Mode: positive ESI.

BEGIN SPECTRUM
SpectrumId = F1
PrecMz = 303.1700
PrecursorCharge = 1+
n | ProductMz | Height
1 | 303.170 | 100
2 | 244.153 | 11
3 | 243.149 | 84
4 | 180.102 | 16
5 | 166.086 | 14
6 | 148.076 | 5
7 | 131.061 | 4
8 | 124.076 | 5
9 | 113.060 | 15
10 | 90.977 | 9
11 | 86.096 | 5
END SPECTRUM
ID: Ion formula C17H23N2O3+; adduct and structure open. Class: Tetrapyrroles and derivatives. May be an in-source fragment. Retention 4.0 min.

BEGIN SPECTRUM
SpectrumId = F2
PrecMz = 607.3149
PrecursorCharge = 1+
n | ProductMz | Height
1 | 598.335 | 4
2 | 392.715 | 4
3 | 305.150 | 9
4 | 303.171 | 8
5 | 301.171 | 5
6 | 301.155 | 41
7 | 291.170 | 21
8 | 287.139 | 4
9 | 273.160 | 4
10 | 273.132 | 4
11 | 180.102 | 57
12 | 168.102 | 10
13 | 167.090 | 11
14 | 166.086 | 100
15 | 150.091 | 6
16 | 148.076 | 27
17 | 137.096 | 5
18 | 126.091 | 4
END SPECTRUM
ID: Fragments: 301.155 C17H21N2O3+, 180.102 C10H14NO2+, 166.086 C9H12NO2+, 148.076 C9H10NO+. C33H43N4O7+; most likely C33H42N4O7 as [M+H]+. No structure assigned. Class: Tetrapyrroles and derivatives. Retention 4.0 min.

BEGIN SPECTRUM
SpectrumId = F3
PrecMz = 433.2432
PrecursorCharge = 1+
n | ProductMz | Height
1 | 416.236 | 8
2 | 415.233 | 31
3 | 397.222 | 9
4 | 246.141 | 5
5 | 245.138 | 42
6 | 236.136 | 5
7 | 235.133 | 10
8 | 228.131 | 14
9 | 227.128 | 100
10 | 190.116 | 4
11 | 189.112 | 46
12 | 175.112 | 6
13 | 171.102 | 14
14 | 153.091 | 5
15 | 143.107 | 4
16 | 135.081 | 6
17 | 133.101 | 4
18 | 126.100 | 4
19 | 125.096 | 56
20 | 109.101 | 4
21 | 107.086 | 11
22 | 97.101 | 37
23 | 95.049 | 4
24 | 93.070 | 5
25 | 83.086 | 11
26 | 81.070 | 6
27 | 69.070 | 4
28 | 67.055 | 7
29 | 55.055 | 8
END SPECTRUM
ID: Tentative composition C21H37O9+. Retention 4.0 min.

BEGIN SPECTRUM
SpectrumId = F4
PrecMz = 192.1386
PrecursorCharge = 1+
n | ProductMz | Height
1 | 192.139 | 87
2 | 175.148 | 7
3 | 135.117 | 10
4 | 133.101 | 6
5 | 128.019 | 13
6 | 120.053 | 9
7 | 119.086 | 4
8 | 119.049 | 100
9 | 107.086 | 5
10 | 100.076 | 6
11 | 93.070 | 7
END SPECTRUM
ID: Ion formula C12H18NO+; adduct and structure open. Retention 4.1 min.

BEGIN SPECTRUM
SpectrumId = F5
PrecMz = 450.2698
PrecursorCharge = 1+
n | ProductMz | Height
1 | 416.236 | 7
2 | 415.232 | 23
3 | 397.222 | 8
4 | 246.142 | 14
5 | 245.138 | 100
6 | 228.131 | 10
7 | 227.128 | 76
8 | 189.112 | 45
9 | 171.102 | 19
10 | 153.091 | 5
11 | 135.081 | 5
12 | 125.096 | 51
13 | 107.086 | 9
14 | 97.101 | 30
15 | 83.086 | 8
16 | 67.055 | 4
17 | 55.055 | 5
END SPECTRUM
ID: Assigned ions: 415.232 C21H35O8+, 245.138 C12H21O5+, 227.128 C12H19O4+, 189.112 C9H17O4+, 125.096 C8H13O+, 97.101 C7H13+. Tentative composition C21H40NO9+. Retention 4.0 min.

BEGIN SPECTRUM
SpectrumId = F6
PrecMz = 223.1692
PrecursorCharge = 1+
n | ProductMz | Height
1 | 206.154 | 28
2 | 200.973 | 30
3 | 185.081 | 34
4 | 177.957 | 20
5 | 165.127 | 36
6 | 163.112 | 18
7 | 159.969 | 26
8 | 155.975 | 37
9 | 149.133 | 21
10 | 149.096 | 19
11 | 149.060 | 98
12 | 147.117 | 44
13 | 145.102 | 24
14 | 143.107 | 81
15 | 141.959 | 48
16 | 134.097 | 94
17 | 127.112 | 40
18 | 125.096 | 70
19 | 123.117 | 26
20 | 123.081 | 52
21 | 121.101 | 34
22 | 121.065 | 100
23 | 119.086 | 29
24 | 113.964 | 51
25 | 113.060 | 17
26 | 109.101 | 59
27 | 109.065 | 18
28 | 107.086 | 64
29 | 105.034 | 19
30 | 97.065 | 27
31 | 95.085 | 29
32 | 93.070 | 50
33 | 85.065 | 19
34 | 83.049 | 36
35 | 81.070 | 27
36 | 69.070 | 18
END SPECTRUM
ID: Ion formula C14H23O2+; adduct and structure open. Retention 3.9 min.

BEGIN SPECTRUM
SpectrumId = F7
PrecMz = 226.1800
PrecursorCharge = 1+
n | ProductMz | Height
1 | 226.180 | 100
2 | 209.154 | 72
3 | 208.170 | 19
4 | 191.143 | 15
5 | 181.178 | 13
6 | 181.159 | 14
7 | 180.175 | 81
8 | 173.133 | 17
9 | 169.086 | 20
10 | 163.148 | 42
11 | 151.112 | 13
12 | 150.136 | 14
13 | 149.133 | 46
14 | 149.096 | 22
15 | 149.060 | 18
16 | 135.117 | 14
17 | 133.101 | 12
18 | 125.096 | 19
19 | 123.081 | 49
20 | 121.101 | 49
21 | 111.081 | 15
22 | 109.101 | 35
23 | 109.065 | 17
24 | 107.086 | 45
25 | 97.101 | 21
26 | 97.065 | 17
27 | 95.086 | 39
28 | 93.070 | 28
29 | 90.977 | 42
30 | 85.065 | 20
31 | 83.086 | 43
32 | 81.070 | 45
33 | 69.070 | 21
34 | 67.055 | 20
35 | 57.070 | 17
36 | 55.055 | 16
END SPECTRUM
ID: Fragments: 209.154 C13H21O2+, 180.175 C12H22N+, 149.133 C11H17+, 123.081 C8H11O+, 121.101 C9H13+, 107.086 C8H11+. Ion formula C13H24NO2+; adduct and structure open. Retention 3.8 min.

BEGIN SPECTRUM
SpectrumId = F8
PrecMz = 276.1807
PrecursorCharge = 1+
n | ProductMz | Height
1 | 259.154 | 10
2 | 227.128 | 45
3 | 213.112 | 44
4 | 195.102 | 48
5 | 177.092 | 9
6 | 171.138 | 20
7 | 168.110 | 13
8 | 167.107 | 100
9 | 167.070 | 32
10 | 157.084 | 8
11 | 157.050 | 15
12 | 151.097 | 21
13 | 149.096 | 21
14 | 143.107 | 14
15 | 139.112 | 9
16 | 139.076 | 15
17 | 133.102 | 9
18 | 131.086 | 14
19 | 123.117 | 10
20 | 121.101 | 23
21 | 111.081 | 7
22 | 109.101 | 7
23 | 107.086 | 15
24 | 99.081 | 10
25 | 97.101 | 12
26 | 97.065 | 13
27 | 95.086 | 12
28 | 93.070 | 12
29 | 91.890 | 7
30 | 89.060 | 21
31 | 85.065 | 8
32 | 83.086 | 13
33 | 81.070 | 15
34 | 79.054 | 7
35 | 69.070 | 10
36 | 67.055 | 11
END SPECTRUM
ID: C13H26NO5+; most likely C13H22O5 as [M+NH4]+. No structure assigned. Retention 4.1 min.

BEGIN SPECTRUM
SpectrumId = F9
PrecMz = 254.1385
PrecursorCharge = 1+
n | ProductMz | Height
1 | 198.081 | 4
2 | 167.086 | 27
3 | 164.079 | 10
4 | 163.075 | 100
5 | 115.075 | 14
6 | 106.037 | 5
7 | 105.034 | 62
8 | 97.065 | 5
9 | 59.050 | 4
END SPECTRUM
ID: Main product ions: 163.075 C10H11O2+, 115.075 C6H11O2+, 105.034 C7H5O+. Ion formula C13H20NO4+; adduct and structure open. Class: Benzene and substituted derivatives. Retention 4.0 min.

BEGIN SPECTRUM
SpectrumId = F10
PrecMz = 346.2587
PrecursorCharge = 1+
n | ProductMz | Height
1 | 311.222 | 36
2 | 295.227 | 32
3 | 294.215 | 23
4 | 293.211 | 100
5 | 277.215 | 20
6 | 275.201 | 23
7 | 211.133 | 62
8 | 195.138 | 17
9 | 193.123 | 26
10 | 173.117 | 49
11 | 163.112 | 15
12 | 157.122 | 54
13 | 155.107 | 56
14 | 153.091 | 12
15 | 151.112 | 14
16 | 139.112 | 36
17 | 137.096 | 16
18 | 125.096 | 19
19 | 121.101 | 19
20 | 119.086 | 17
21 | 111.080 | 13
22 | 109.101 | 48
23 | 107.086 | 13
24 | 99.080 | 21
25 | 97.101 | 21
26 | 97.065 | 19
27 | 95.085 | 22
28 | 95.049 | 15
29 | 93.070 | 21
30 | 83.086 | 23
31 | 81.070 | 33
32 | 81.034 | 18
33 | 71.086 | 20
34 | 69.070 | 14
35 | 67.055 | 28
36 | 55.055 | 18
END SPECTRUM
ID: Main product ions: 293.211 C18H29O3+, 157.122 C9H17O2+, 155.107 C9H15O2+. C18H36NO5+; most likely C18H32O5 as [M+NH4]+. No structure assigned. Retention 4.1 min.

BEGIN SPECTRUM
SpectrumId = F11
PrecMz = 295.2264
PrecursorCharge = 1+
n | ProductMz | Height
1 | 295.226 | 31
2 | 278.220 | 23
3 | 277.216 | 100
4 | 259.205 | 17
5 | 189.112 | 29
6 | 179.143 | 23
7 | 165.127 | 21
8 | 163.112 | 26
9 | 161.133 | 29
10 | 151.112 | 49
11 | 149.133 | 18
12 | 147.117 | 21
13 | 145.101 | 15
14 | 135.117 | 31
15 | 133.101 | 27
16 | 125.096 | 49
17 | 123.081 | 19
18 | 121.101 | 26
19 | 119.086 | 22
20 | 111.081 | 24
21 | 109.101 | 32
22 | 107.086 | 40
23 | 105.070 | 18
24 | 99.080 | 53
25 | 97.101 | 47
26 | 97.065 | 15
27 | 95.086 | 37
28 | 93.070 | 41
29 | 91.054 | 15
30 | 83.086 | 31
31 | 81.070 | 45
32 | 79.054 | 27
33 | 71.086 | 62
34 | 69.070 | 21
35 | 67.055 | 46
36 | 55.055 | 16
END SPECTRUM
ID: Ion formula C18H31O3+; adduct and structure open. Class: Fatty Acyls. Retention 3.8 min.

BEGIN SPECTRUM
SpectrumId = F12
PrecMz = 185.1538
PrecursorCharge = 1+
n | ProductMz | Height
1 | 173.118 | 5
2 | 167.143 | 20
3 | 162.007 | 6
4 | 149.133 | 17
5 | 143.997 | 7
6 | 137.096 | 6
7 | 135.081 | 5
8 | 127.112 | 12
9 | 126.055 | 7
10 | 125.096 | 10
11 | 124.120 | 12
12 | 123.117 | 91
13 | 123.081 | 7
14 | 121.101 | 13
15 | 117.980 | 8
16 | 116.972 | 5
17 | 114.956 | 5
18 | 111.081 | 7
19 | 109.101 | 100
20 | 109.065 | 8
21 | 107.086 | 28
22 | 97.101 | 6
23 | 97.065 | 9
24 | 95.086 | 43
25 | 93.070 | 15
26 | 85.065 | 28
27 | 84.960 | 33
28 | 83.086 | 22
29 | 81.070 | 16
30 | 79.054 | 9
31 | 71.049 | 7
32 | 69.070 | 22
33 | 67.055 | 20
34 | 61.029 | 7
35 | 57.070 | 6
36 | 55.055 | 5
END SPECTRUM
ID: Main product ions: 123.117 C9H15+, 109.101 C8H13+, 95.086 C7H11+. C11H21O2+; most likely C11H20O2 as [M+H]+. No structure assigned. Retention 3.8 min.
Structure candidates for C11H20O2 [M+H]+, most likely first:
  undecane-2,9-dione, CCC(=O)CCCCCCC(C)=O (0.10)
  CCC(=O)C1(C)CC(O)CC1(C)C (0.04)
  other (0.86)

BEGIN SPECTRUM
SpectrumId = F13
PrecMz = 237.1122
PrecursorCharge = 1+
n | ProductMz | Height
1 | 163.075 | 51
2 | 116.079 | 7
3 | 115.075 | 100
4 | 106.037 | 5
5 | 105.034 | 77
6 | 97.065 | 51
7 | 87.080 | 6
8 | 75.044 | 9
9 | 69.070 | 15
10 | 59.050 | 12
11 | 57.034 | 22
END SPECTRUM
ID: Fragment formulas: 115.075 C6H11O2+, 105.034 C7H5O+. C13H17O4+; most likely C13H16O4 as [M+H]+. No structure assigned. Class: Benzene and substituted derivatives. Retention 4.1 min.

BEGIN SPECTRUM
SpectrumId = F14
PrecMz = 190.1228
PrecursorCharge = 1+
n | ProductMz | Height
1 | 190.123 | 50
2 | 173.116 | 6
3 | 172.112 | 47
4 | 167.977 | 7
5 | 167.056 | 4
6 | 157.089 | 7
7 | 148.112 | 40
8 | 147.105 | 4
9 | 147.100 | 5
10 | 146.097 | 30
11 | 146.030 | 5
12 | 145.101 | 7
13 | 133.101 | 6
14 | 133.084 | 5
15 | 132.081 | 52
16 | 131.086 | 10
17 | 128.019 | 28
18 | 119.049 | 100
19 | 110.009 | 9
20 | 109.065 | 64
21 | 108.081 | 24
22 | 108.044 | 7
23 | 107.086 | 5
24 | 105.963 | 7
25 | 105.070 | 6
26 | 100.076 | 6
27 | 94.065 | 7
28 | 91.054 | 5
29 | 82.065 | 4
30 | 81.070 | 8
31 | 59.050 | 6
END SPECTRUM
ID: C12H16NO+; most likely C12H15NO as [M+H]+. No structure assigned. Retention 4.2 min.

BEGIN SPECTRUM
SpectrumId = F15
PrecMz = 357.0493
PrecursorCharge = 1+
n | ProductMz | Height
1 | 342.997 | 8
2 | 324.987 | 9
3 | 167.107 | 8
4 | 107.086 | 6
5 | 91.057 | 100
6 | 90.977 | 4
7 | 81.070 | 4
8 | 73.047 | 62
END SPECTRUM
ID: Not annotated. Retention 4.1 min.

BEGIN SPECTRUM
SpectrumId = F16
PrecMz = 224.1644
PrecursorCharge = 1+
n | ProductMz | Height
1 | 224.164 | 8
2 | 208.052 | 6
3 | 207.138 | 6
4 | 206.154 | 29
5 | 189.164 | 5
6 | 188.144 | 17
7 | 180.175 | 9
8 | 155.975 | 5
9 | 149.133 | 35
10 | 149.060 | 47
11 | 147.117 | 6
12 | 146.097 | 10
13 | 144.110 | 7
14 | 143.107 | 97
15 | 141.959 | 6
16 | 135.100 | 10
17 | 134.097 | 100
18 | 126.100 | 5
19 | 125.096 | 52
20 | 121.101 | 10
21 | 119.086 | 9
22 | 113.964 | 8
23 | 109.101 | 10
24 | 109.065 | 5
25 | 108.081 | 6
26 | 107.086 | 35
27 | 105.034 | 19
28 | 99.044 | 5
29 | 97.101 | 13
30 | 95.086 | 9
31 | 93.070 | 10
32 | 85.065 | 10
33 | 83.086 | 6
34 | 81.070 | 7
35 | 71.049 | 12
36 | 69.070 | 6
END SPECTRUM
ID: Ion formula C13H22NO2+; adduct and structure open. Retention 3.8 min.

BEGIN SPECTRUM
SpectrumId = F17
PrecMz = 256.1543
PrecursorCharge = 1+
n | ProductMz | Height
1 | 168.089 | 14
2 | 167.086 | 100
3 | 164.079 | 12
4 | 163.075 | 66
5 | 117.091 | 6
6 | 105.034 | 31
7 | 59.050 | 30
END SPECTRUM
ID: Ion formula C13H22NO4+; adduct and structure open. Class: Benzene and substituted derivatives. Retention 4.0 min.

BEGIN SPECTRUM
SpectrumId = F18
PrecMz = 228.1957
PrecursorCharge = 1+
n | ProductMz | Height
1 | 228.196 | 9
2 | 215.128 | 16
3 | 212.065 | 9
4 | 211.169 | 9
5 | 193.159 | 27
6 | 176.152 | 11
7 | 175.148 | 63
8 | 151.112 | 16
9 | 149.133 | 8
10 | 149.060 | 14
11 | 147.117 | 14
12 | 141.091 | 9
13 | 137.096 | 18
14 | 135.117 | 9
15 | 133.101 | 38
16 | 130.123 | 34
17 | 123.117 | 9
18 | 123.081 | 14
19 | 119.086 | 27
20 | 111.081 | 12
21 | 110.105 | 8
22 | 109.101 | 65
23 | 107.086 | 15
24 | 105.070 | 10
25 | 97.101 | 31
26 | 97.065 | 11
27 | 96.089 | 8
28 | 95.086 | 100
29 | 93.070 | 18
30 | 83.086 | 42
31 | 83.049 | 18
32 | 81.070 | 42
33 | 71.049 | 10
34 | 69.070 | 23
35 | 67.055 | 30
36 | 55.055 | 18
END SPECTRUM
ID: Fragments: 175.148 C13H19+, 133.101 C10H13+, 109.101 C8H13+, 95.086 C7H11+, 83.086 C6H11+, 81.070 C6H9+. Ion formula C13H26NO2+; adduct and structure open. Class: Fatty Acyls. Retention 4.0 min.
